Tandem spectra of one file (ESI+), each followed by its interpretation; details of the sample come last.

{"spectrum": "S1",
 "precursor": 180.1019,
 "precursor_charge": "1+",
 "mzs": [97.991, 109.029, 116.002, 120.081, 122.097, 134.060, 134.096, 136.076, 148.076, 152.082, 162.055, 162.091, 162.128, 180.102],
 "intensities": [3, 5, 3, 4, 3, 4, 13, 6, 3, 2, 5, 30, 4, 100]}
C10H14NO2+; most likely C10H13NO2 as [M+H]+. No structure assigned. tR 1.0 min.
Possible structures for C10H13NO2 [M+H]+ (probability): 0.19 fusaric acid, CCCCc1ccc(C(=O)O)nc1 | 0.04 3-(5-ethyl-2-pyridinyl)propanoic acid, CCc1ccc(CCC(=O)O)nc1 | 0.77 none of these
Peak formulas, by exact mass: m/z 109.029 C6H5O2+ | m/z 120.081 C8H10N+ | m/z 122.097 C8H12N+ | m/z 134.060 C8H8NO+ | m/z 134.096 C9H12N+ | m/z 136.076 C8H10NO+ | m/z 148.076 C9H10NO+ | m/z 162.091 C10H12NO+ | m/z 180.102 precursor

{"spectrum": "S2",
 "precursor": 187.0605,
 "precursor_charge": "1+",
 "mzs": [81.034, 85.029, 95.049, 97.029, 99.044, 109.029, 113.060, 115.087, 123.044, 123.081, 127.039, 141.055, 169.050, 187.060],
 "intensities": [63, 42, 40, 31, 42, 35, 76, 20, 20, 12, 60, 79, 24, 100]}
The ion is C8H11O5+. tR 1.0 min.
Peak formulas, by exact mass: m/z 81.034 C5H5O+ | m/z 85.029 C4H5O2+ | m/z 95.049 C6H7O+ | m/z 97.029 C5H5O2+ | m/z 99.044 C5H7O2+ | m/z 109.029 C6H5O2+ | m/z 113.060 C6H9O2+ | m/z 123.044 C7H7O2+ | m/z 127.039 C6H7O3+ | m/z 141.055 C7H9O3+ | m/z 169.050 C8H9O4+ | m/z 187.060 precursor

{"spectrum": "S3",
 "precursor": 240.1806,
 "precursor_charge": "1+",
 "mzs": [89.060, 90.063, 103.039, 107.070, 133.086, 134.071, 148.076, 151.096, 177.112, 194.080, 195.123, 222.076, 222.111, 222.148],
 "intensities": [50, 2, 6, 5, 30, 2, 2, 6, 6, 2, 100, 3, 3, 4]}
C10H26NO5+; most likely C10H22O5 as [M+NH4]+. No structure assigned. Class: Organooxygen compounds. tR 1.1 min.
Possible structures for C10H22O5 [M+NH4]+ (probability): 0.43 3,6,9,12-Tetraoxatetradecan-1-ol, CCOCCOCCOCCOCCO | 0.57 none of these
Peak formulas, by exact mass: m/z 89.060 C4H9O2+ | m/z 103.039 C4H7O3+ | m/z 107.070 C4H11O3+ | m/z 151.096 C6H15O4+ | m/z 177.112 C8H17O4+ | m/z 195.123 C8H19O5+

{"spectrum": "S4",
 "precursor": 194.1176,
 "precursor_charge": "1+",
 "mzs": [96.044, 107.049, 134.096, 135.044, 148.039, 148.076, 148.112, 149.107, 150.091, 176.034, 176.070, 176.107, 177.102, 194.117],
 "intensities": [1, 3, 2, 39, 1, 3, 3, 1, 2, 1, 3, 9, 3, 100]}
C11H16NO2+; most likely C11H15NO2 as [M+H]+. No structure assigned. tR 1.1 min.
Possible structures for C11H15NO2 [M+H]+ (probability): 0.13 2-phenyl-2-(propylamino)acetic acid, CCCNC(C(=O)O)c1ccccc1 | 0.07 2-phenyl-2-(trimethylazaniumyl)acetate, C[N+](C)(C)C(C(=O)[O-])c1ccccc1 | 0.80 none of these
Peak formulas, by exact mass: m/z 107.049 C7H7O+ | m/z 134.096 C9H12N+ | m/z 135.044 C8H7O2+ | m/z 148.076 C9H10NO+ | m/z 148.112 C10H14N+ | m/z 150.091 C9H12NO+ | m/z 176.107 C11H14NO+ | m/z 194.117 precursor

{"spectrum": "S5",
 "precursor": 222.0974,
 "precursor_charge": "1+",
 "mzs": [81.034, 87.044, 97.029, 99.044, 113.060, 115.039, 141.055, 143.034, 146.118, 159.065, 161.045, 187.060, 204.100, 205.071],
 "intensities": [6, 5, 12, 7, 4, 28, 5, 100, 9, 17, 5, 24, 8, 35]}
C8H16NO6+; most likely C8H12O6 as [M+NH4]+. No structure assigned. tR 1.1 min.
Peak formulas, by exact mass: m/z 81.034 C5H5O+ | m/z 87.044 C4H7O2+ | m/z 97.029 C5H5O2+ | m/z 99.044 C5H7O2+ | m/z 113.060 C6H9O2+ | m/z 115.039 C5H7O3+ | m/z 141.055 C7H9O3+ | m/z 143.034 C6H7O4+ | m/z 159.065 C7H11O4+ | m/z 161.045 C6H9O5+ | m/z 187.060 C8H11O5+ | m/z 205.071 C8H13O6+

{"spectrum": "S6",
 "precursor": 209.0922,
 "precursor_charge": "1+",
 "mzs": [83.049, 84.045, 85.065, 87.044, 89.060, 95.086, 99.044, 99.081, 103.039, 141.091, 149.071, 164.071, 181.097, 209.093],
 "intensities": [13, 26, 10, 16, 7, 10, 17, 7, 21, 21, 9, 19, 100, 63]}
The ion is C10H13N2O3+. tR 1.1 min.
Peak formulas, by exact mass: m/z 83.049 C5H7O+ | m/z 84.045 C4H6NO+ | m/z 85.065 C5H9O+ | m/z 87.044 C4H7O2+ | m/z 89.060 C4H9O2+ | m/z 95.086 C7H11+ | m/z 99.044 C5H7O2+ | m/z 99.081 C6H11O+ | m/z 103.039 C4H7O3+ | m/z 141.091 C8H13O2+ | m/z 149.071 C8H9N2O+ | m/z 164.071 C9H10NO2+ | m/z 181.097 C9H13N2O2+ | m/z 209.093 precursor

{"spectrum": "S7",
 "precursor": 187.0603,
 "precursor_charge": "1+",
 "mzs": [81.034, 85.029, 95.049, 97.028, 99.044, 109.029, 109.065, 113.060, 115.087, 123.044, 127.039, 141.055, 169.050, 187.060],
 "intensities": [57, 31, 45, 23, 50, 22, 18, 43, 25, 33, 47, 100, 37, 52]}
The ion is C8H11O5+. tR 1.2 min.
Peak formulas, by exact mass: m/z 81.034 C5H5O+ | m/z 85.029 C4H5O2+ | m/z 95.049 C6H7O+ | m/z 97.028 C5H5O2+ | m/z 99.044 C5H7O2+ | m/z 109.029 C6H5O2+ | m/z 109.065 C7H9O+ | m/z 113.060 C6H9O2+ | m/z 123.044 C7H7O2+ | m/z 127.039 C6H7O3+ | m/z 141.055 C7H9O3+ | m/z 169.050 C8H9O4+ | m/z 187.060 precursor

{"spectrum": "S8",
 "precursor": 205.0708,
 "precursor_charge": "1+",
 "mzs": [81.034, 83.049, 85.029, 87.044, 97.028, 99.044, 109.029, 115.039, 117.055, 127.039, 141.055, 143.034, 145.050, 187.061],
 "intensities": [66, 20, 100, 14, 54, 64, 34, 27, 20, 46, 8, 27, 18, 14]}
The ion is C8H13O6+. tR 1.2 min.
Peak formulas, by exact mass: m/z 81.034 C5H5O+ | m/z 83.049 C5H7O+ | m/z 85.029 C4H5O2+ | m/z 87.044 C4H7O2+ | m/z 97.028 C5H5O2+ | m/z 99.044 C5H7O2+ | m/z 109.029 C6H5O2+ | m/z 115.039 C5H7O3+ | m/z 117.055 C5H9O3+ | m/z 127.039 C6H7O3+ | m/z 141.055 C7H9O3+ | m/z 143.034 C6H7O4+ | m/z 145.050 C6H9O4+ | m/z 187.061 C8H11O5+

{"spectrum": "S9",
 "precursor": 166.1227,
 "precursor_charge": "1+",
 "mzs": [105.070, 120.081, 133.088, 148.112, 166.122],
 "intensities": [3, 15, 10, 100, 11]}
The ion is C10H16NO+. tR 1.2 min.
Peak formulas, by exact mass: m/z 120.081 C8H10N+ | m/z 148.112 C10H14N+ | m/z 166.122 precursor

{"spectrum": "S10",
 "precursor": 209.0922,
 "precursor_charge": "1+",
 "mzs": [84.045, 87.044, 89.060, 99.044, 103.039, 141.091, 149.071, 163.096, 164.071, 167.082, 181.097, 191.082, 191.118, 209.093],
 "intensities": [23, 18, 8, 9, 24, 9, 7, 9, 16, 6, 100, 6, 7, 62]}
The ion is C10H13N2O3+. tR 1.2 min.
Peak formulas, by exact mass: m/z 84.045 C4H6NO+ | m/z 87.044 C4H7O2+ | m/z 89.060 C4H9O2+ | m/z 99.044 C5H7O2+ | m/z 103.039 C4H7O3+ | m/z 141.091 C8H13O2+ | m/z 149.071 C8H9N2O+ | m/z 164.071 C9H10NO2+ | m/z 167.082 C8H11N2O2+ | m/z 181.097 C9H13N2O2+ | m/z 191.082 C10H11N2O2+ | m/z 209.093 precursor

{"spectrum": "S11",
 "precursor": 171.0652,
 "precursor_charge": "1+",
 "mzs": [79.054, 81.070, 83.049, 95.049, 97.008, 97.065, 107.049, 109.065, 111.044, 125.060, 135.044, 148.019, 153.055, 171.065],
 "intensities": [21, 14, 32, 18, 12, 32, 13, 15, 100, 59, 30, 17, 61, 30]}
The ion is C8H11O4+. tR 1.3 min.
Peak formulas, by exact mass: m/z 79.054 C6H7+ | m/z 81.070 C6H9+ | m/z 83.049 C5H7O+ | m/z 95.049 C6H7O+ | m/z 97.065 C6H9O+ | m/z 107.049 C7H7O+ | m/z 109.065 C7H9O+ | m/z 111.044 C6H7O2+ | m/z 125.060 C7H9O2+ | m/z 135.044 C8H7O2+ | m/z 153.055 C8H9O3+ | m/z 171.065 precursor

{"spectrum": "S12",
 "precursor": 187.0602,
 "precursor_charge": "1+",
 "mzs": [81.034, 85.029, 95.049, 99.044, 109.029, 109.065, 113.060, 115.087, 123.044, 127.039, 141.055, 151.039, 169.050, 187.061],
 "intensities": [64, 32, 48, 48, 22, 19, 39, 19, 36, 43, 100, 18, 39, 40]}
The ion is C8H11O5+. tR 1.3 min.
Peak formulas, by exact mass: m/z 81.034 C5H5O+ | m/z 85.029 C4H5O2+ | m/z 95.049 C6H7O+ | m/z 99.044 C5H7O2+ | m/z 109.029 C6H5O2+ | m/z 109.065 C7H9O+ | m/z 113.060 C6H9O2+ | m/z 123.044 C7H7O2+ | m/z 127.039 C6H7O3+ | m/z 141.055 C7H9O3+ | m/z 151.039 C8H7O3+ | m/z 169.050 C8H9O4+ | m/z 187.061 precursor

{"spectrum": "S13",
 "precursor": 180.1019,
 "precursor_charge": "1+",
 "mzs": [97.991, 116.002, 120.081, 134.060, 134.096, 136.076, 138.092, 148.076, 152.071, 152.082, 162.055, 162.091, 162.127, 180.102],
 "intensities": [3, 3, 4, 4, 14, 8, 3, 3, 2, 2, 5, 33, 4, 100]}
C10H14NO2+; most likely C10H13NO2 as [M+H]+. No structure assigned. tR 1.3 min.
Possible structures for C10H13NO2 [M+H]+ (probability): 0.20 fusaric acid, CCCCc1ccc(C(=O)O)nc1 | 0.04 3-(5-ethyl-2-pyridinyl)propanoic acid, CCc1ccc(CCC(=O)O)nc1 | 0.76 none of these
Peak formulas, by exact mass: m/z 120.081 C8H10N+ | m/z 134.060 C8H8NO+ | m/z 134.096 C9H12N+ | m/z 136.076 C8H10NO+ | m/z 138.092 C8H12NO+ | m/z 148.076 C9H10NO+ | m/z 152.071 C8H10NO2+ | m/z 162.091 C10H12NO+ | m/z 180.102 precursor

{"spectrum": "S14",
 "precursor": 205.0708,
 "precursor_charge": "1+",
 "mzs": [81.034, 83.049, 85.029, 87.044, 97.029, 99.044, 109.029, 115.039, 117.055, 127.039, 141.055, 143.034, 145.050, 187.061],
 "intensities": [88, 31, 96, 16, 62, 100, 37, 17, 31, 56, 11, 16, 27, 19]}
The ion is C8H13O6+. tR 1.3 min.
Peak formulas, by exact mass: m/z 81.034 C5H5O+ | m/z 83.049 C5H7O+ | m/z 85.029 C4H5O2+ | m/z 87.044 C4H7O2+ | m/z 97.029 C5H5O2+ | m/z 99.044 C5H7O2+ | m/z 109.029 C6H5O2+ | m/z 115.039 C5H7O3+ | m/z 117.055 C5H9O3+ | m/z 127.039 C6H7O3+ | m/z 141.055 C7H9O3+ | m/z 143.034 C6H7O4+ | m/z 145.050 C6H9O4+

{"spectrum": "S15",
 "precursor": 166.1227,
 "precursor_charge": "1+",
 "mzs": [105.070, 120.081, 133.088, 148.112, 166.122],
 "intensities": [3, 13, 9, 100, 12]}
The ion is C10H16NO+. tR 1.3 min.
Peak formulas, by exact mass: m/z 120.081 C8H10N+ | m/z 148.112 C10H14N+ | m/z 166.122 precursor

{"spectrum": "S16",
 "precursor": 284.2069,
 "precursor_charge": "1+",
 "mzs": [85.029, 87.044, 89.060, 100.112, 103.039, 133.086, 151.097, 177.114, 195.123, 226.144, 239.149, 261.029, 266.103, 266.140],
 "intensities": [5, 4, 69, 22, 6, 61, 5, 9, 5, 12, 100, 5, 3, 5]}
The ion is C12H30NO6+. tR 1.3 min.
Peak formulas, by exact mass: m/z 85.029 C4H5O2+ | m/z 87.044 C4H7O2+ | m/z 89.060 C4H9O2+ | m/z 103.039 C4H7O3+ | m/z 133.086 C6H13O3+ | m/z 151.097 C6H15O4+ | m/z 195.123 C8H19O5+ | m/z 239.149 C10H23O6+

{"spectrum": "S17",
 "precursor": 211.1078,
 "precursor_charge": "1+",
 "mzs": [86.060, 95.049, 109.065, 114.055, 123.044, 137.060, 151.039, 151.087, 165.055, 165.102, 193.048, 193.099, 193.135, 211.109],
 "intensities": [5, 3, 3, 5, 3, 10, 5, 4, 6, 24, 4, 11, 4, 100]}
The ion is C10H15N2O3+. tR 1.3 min.
Peak formulas, by exact mass: m/z 86.060 C4H8NO+ | m/z 95.049 C6H7O+ | m/z 109.065 C7H9O+ | m/z 114.055 C5H8NO2+ | m/z 123.044 C7H7O2+ | m/z 137.060 C8H9O2+ | m/z 151.039 C8H7O3+ | m/z 151.087 C8H11N2O+ | m/z 165.055 C9H9O3+ | m/z 165.102 C9H13N2O+ | m/z 211.109 precursor

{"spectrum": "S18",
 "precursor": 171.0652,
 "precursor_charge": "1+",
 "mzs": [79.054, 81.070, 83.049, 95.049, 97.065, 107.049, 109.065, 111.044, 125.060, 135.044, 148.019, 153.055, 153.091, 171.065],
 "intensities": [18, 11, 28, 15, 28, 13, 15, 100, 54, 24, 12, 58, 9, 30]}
The ion is C8H11O4+. tR 1.4 min.
Peak formulas, by exact mass: m/z 79.054 C6H7+ | m/z 81.070 C6H9+ | m/z 83.049 C5H7O+ | m/z 95.049 C6H7O+ | m/z 97.065 C6H9O+ | m/z 107.049 C7H7O+ | m/z 109.065 C7H9O+ | m/z 111.044 C6H7O2+ | m/z 125.060 C7H9O2+ | m/z 135.044 C8H7O2+ | m/z 153.055 C8H9O3+ | m/z 171.065 precursor

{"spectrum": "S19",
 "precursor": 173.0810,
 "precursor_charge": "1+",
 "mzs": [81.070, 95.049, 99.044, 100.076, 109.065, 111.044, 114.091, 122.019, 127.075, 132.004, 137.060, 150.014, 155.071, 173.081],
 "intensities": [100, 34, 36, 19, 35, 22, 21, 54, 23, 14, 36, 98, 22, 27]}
The ion is C8H13O4+. tR 1.4 min.
Peak formulas, by exact mass: m/z 81.070 C6H9+ | m/z 95.049 C6H7O+ | m/z 99.044 C5H7O2+ | m/z 109.065 C7H9O+ | m/z 111.044 C6H7O2+ | m/z 127.075 C7H11O2+ | m/z 137.060 C8H9O2+ | m/z 155.071 C8H11O3+ | m/z 173.081 precursor

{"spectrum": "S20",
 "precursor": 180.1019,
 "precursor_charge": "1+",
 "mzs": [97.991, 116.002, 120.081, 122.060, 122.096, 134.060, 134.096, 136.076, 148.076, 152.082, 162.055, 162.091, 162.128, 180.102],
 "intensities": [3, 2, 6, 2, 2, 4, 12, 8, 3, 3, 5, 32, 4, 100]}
C10H14NO2+; most likely C10H13NO2 as [M+H]+. No structure assigned. tR 1.4 min.
Peak formulas, by exact mass: m/z 120.081 C8H10N+ | m/z 122.060 C7H8NO+ | m/z 122.096 C8H12N+ | m/z 134.060 C8H8NO+ | m/z 134.096 C9H12N+ | m/z 136.076 C8H10NO+ | m/z 148.076 C9H10NO+ | m/z 162.091 C10H12NO+ | m/z 180.102 precursor

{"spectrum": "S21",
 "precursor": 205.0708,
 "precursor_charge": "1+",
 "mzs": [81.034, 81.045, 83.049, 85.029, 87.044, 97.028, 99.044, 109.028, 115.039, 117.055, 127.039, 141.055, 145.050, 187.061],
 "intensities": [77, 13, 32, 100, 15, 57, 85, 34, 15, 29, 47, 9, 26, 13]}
The ion is C8H13O6+. tR 1.4 min.
Peak formulas, by exact mass: m/z 81.034 C5H5O+ | m/z 83.049 C5H7O+ | m/z 85.029 C4H5O2+ | m/z 87.044 C4H7O2+ | m/z 97.028 C5H5O2+ | m/z 99.044 C5H7O2+ | m/z 109.028 C6H5O2+ | m/z 115.039 C5H7O3+ | m/z 117.055 C5H9O3+ | m/z 127.039 C6H7O3+ | m/z 141.055 C7H9O3+ | m/z 145.050 C6H9O4+ | m/z 187.061 C8H11O5+

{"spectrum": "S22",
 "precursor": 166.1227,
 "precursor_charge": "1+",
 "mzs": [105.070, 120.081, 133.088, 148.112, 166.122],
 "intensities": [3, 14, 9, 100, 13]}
The ion is C10H16NO+. tR 1.4 min.
Peak formulas, by exact mass: m/z 120.081 C8H10N+ | m/z 148.112 C10H14N+ | m/z 166.122 precursor

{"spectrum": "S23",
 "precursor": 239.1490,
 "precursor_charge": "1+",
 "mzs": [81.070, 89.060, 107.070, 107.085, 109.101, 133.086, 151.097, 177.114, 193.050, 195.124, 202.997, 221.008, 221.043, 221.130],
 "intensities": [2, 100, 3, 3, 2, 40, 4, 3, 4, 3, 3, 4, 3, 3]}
The ion is C10H23O6+. Class: Organooxygen compounds. May be an in-source fragment. tR 1.4 min.
Peak formulas, by exact mass: m/z 89.060 C4H9O2+ | m/z 133.086 C6H13O3+

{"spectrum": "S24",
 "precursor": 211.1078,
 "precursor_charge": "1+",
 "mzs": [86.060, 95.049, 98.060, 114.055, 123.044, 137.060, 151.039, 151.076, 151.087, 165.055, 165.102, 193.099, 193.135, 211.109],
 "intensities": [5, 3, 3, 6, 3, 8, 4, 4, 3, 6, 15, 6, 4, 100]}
The ion is C10H15N2O3+. tR 1.4 min.
Peak formulas, by exact mass: m/z 86.060 C4H8NO+ | m/z 95.049 C6H7O+ | m/z 98.060 C5H8NO+ | m/z 114.055 C5H8NO2+ | m/z 123.044 C7H7O2+ | m/z 137.060 C8H9O2+ | m/z 151.039 C8H7O3+ | m/z 151.076 C9H11O2+ | m/z 151.087 C8H11N2O+ | m/z 165.055 C9H9O3+ | m/z 165.102 C9H13N2O+ | m/z 211.109 precursor

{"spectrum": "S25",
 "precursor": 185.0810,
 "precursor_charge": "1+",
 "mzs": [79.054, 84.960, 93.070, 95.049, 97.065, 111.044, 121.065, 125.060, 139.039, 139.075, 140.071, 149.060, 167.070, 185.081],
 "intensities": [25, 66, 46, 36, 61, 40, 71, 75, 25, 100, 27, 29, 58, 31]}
C9H13O4+; most likely C9H12O4 as [M+H]+. No structure assigned. tR 1.4 min.
Peak formulas, by exact mass: m/z 79.054 C6H7+ | m/z 93.070 C7H9+ | m/z 95.049 C6H7O+ | m/z 97.065 C6H9O+ | m/z 111.044 C6H7O2+ | m/z 121.065 C8H9O+ | m/z 125.060 C7H9O2+ | m/z 139.039 C7H7O3+ | m/z 139.075 C8H11O2+ | m/z 149.060 C9H9O2+ | m/z 167.070 C9H11O3+ | m/z 185.081 precursor

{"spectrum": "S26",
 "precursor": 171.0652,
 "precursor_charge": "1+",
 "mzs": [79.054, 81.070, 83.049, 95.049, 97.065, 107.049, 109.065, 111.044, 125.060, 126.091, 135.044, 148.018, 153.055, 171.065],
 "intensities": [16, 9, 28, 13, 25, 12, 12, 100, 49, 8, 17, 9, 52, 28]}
The ion is C8H11O4+. tR 1.5 min.
Peak formulas, by exact mass: m/z 79.054 C6H7+ | m/z 81.070 C6H9+ | m/z 83.049 C5H7O+ | m/z 95.049 C6H7O+ | m/z 97.065 C6H9O+ | m/z 107.049 C7H7O+ | m/z 109.065 C7H9O+ | m/z 111.044 C6H7O2+ | m/z 125.060 C7H9O2+ | m/z 135.044 C8H7O2+ | m/z 153.055 C8H9O3+ | m/z 171.065 precursor

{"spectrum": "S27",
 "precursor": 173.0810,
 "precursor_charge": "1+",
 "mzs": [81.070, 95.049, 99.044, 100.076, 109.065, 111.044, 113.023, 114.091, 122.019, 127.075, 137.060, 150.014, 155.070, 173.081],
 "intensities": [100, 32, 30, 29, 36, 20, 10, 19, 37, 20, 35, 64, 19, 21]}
The ion is C8H13O4+. tR 1.5 min.
Peak formulas, by exact mass: m/z 81.070 C6H9+ | m/z 95.049 C6H7O+ | m/z 99.044 C5H7O2+ | m/z 109.065 C7H9O+ | m/z 111.044 C6H7O2+ | m/z 113.023 C5H5O3+ | m/z 127.075 C7H11O2+ | m/z 137.060 C8H9O2+ | m/z 155.070 C8H11O3+ | m/z 173.081 precursor

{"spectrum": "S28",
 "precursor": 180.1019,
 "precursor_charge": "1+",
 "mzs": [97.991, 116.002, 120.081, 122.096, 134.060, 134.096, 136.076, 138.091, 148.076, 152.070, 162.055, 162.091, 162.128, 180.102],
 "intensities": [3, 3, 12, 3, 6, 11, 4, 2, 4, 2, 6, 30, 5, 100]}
C10H14NO2+; most likely C10H13NO2 as [M+H]+. No structure assigned. tR 1.5 min.
Peak formulas, by exact mass: m/z 120.081 C8H10N+ | m/z 122.096 C8H12N+ | m/z 134.060 C8H8NO+ | m/z 134.096 C9H12N+ | m/z 136.076 C8H10NO+ | m/z 138.091 C8H12NO+ | m/z 148.076 C9H10NO+ | m/z 152.070 C8H10NO2+ | m/z 162.091 C10H12NO+ | m/z 180.102 precursor

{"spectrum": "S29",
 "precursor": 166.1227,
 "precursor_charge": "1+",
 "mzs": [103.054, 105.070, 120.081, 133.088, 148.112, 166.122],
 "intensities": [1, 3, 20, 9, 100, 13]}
The ion is C10H16NO+. tR 1.5 min.
Peak formulas, by exact mass: m/z 120.081 C8H10N+ | m/z 148.112 C10H14N+ | m/z 166.122 precursor

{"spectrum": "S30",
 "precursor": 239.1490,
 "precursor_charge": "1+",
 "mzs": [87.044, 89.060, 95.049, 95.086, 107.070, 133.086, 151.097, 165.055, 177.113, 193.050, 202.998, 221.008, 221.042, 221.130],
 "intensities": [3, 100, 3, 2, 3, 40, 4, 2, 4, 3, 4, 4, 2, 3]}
The ion is C10H23O6+. Class: Organooxygen compounds. May be an in-source fragment. tR 1.5 min.
Peak formulas, by exact mass: m/z 89.060 C4H9O2+ | m/z 133.086 C6H13O3+ | m/z 177.113 C8H17O4+

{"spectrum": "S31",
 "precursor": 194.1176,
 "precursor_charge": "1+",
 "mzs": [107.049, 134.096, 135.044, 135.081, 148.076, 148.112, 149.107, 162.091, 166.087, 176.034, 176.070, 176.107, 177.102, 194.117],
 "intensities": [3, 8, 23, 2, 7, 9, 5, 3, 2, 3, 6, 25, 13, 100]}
The ion is C11H16NO2+. tR 1.5 min.
Peak formulas, by exact mass: m/z 107.049 C7H7O+ | m/z 134.096 C9H12N+ | m/z 135.044 C8H7O2+ | m/z 135.081 C9H11O+ | m/z 148.076 C9H10NO+ | m/z 148.112 C10H14N+ | m/z 162.091 C10H12NO+ | m/z 166.087 C9H12NO2+ | m/z 176.107 C11H14NO+ | m/z 194.117 precursor

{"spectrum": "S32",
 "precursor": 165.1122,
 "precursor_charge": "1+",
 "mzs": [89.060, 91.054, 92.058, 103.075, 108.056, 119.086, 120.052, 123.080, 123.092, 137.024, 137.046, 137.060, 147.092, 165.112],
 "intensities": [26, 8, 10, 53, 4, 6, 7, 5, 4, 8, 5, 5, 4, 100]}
C7H17O4+; most likely C7H16O4 as [M+H]+. No structure assigned. tR 1.6 min.
Possible structures for C7H16O4 [M+H]+ (probability): 0.25 Triethylene glycol monomethyl ether, COCCOCCOCCO | 0.75 none of these
Peak formulas, by exact mass: m/z 89.060 C4H9O2+ | m/z 103.075 C5H11O2+ | m/z 165.112 precursor

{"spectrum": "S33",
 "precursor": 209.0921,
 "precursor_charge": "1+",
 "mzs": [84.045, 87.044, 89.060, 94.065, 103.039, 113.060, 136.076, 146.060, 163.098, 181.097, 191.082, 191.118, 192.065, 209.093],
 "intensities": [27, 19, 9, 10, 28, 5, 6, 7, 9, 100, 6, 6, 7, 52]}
The ion is C10H13N2O3+. tR 1.6 min.
Peak formulas, by exact mass: m/z 84.045 C4H6NO+ | m/z 87.044 C4H7O2+ | m/z 89.060 C4H9O2+ | m/z 94.065 C6H8N+ | m/z 103.039 C4H7O3+ | m/z 113.060 C6H9O2+ | m/z 136.076 C8H10NO+ | m/z 146.060 C9H8NO+ | m/z 181.097 C9H13N2O2+ | m/z 191.082 C10H11N2O2+ | m/z 192.065 C10H10NO3+ | m/z 209.093 precursor

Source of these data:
Source given for the study: environmental samples
MS platform: Q Exactive
Material: aerosol filter extract
Dataset: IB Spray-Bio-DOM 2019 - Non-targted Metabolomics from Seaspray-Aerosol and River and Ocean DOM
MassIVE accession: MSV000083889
